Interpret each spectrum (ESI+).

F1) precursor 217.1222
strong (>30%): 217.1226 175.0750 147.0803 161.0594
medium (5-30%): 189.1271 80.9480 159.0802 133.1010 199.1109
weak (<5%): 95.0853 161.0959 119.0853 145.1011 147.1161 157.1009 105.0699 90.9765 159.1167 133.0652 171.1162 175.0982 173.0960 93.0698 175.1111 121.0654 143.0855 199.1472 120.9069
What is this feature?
Composition C14H17O2+; not identified further. Confidence 1.00. RT 661 s.

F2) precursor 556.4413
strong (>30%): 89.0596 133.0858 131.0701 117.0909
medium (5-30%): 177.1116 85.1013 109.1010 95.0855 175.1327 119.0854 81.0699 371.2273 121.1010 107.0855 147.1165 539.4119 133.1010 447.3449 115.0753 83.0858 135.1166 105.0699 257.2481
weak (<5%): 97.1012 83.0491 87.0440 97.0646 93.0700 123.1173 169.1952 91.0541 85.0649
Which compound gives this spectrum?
Peaks explained: 131.0701 C6H11O3+, 117.0909 C6H13O2+, 89.0596 C4H9O2+. Likely formula C28H58O9 ([M+NH4]+, ion C28H62NO9+). Confidence 0.99. RT 651 s.
Chance of each structure for C28H58O9 [M+NH4]+: Octaethylene glycol monododecyl ether, CCCCCCCCCCCCOCCOCCOCCOCCOCCOCCOCCOCCO (0.24); something else (0.76)

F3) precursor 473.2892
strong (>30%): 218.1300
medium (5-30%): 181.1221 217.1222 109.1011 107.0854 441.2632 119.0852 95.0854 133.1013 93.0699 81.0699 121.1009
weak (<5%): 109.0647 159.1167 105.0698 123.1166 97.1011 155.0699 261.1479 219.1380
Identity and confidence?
Assigned ions: 217.1222 C14H17O2+, 181.1221 C11H17O2+. Composition C28H41O6+; not identified further. Confidence 0.94. RT 650 s.

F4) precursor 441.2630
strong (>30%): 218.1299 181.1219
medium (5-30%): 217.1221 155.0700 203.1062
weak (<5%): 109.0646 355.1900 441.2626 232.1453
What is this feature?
Assigned ions: 217.1221 C14H17O2+, 181.1219 C11H17O2+. Composition C27H37O5+; not identified further. Confidence 0.91. RT 669 s.

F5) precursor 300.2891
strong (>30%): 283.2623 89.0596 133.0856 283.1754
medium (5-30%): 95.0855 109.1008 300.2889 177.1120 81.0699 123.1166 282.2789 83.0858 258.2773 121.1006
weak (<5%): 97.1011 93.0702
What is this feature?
Peaks explained: 283.2623 C18H35O2+, 95.0855 C7H11+. Composition C18H38NO2+; not identified further. Confidence 1.00. RT 657 s.

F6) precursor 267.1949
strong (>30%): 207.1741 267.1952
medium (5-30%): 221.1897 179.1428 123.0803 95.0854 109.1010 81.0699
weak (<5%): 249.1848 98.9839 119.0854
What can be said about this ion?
Peaks explained: 221.1897 C15H25O+, 207.1741 C14H23O+, 179.1428 C12H19O+. Likely formula C16H26O3 ([M+H]+, ion C16H27O3+). Confidence 0.78. RT 637 s.
Chance of each structure for C16H26O3 [M+H]+: CCCCCCCc1oc(CCC(=O)O)c(C)c1C (in silico) (0.13); CCCCCCc1oc(CCCC(=O)O)c(C)c1C (in silico) (0.03); something else (0.84)

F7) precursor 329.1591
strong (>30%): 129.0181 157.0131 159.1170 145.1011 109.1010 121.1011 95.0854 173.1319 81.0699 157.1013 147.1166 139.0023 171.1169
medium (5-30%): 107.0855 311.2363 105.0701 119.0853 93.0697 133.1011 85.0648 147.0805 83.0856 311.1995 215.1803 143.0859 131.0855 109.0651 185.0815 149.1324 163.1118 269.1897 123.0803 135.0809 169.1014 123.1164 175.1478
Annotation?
Composition C16H25O7+; not identified further. Confidence 0.97. RT 648 s.

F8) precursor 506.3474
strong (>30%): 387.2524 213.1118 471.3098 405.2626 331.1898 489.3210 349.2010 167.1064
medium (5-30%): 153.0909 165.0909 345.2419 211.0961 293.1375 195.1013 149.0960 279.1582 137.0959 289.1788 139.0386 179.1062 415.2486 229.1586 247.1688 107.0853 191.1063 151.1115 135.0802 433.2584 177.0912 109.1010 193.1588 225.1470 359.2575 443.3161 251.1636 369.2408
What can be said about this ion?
Fragment formulas: 471.3098 C29H43O5+, 387.2524 C24H35O4+, 213.1118 C11H17O4+. Likely formula C29H44O6 ([M+NH4]+, ion C29H48NO6+). Confidence 0.98. RT 649 s.

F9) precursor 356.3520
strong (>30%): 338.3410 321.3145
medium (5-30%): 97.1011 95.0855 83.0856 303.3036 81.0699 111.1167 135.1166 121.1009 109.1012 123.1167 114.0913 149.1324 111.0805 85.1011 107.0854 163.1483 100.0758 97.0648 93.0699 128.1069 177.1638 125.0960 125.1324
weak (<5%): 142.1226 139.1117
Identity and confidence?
Fragment formulas: 338.3410 C22H44NO+, 321.3145 C22H41O+. Composition C22H46NO2+; not identified further. Confidence 1.00. RT 668 s.

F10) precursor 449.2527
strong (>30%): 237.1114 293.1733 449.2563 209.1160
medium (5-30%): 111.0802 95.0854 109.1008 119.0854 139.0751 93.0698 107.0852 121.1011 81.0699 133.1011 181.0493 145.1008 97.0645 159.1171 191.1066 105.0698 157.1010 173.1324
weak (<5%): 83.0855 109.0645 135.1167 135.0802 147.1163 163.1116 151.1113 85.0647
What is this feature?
Peaks explained: 293.1733 C17H25O4+, 237.1114 C13H17O4+, 209.1160 C12H17O3+. Composition C25H37O7+; not identified further. Confidence 0.97. RT 636 s.

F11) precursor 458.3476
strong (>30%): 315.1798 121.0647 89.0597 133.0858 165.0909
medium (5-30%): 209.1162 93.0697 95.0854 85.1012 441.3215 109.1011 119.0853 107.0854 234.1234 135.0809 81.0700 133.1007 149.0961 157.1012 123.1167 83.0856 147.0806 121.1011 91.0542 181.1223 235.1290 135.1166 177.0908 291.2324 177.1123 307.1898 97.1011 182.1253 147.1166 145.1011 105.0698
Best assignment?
Fragment formulas: 315.1798 C16H27O6+, 209.1162 C12H17O3+, 165.0909 C10H13O2+, 121.0647 C8H9O+, 95.0854 C7H11+, 93.0697 C7H9+. Composition C25H48NO6+; not identified further. Confidence 1.00. RT 645 s.

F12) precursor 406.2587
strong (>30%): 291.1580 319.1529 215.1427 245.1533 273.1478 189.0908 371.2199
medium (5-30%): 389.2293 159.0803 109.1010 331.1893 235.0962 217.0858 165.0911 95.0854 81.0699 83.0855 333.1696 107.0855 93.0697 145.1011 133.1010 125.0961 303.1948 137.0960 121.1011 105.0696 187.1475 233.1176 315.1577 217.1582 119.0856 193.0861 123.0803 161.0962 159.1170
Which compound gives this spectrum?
Assigned ions: 319.1529 C18H23O5+, 291.1580 C17H23O4+, 245.1533 C16H21O2+, 215.1427 C15H19O+. Composition C23H36NO5+; not identified further. Confidence 0.99. RT 644 s.

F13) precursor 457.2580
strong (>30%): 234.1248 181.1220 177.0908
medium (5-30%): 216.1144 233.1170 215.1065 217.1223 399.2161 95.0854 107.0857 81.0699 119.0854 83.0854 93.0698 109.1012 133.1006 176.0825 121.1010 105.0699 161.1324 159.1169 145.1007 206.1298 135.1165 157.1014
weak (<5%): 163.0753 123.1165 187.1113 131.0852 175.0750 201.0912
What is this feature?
Assigned ions: 233.1170 C14H17O3+, 215.1065 C14H15O2+, 181.1220 C11H17O2+, 177.0908 C11H13O2+. Ion formula probably C27H37O6+. Confidence 0.51. RT 643 s.

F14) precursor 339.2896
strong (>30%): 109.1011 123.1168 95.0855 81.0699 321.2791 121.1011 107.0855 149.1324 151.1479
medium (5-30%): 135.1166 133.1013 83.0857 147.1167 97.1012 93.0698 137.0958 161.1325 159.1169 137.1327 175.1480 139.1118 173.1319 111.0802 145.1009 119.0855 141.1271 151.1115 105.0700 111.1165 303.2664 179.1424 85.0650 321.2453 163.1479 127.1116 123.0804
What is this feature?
Fragments: 123.1168 C9H15+, 109.1011 C8H13+, 95.0855 C7H11+. Composition C21H39O3+; not identified further. Confidence 0.99. RT 645 s.

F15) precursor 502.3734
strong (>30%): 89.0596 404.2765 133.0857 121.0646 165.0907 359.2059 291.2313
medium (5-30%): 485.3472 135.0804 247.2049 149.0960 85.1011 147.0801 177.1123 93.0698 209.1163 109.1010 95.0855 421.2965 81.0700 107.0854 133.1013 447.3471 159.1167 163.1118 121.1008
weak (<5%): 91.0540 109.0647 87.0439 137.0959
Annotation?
Fragment formulas: 359.2059 C18H31O7+, 165.0907 C10H13O2+, 121.0646 C8H9O+. Composition C27H52NO7+; not identified further. Likely class: Benzene and substituted derivatives. Confidence 1.00. RT 642 s.

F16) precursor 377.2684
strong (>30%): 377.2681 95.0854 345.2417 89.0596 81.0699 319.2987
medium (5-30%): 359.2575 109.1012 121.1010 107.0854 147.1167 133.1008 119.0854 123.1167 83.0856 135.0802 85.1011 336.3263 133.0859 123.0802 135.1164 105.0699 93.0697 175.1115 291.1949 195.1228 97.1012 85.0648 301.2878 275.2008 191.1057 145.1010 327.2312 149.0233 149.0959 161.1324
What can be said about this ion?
Fragment formulas: 359.2575 C23H35O3+, 345.2417 C22H33O3+, 95.0854 C7H11+, 81.0699 C6H9+. Composition C23H37O4+; not identified further. Confidence 0.98. RT 653 s.

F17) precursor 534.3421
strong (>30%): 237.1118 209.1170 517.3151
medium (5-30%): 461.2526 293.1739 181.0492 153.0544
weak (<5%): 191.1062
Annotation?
Assigned ions: 517.3151 C30H45O7+, 237.1118 C13H17O4+, 209.1170 C12H17O3+. Likely formula C30H44O7 ([M+NH4]+, ion C30H48NO7+). Confidence 0.93. RT 663 s.

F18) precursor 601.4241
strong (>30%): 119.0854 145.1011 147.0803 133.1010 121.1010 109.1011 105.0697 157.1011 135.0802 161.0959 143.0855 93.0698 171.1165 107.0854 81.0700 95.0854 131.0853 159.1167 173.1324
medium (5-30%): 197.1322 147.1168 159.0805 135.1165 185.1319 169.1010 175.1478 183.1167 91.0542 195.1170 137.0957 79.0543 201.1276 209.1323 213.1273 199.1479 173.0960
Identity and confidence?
Composition C40H57O4+; not identified further. Confidence 1.00. RT 667 s.
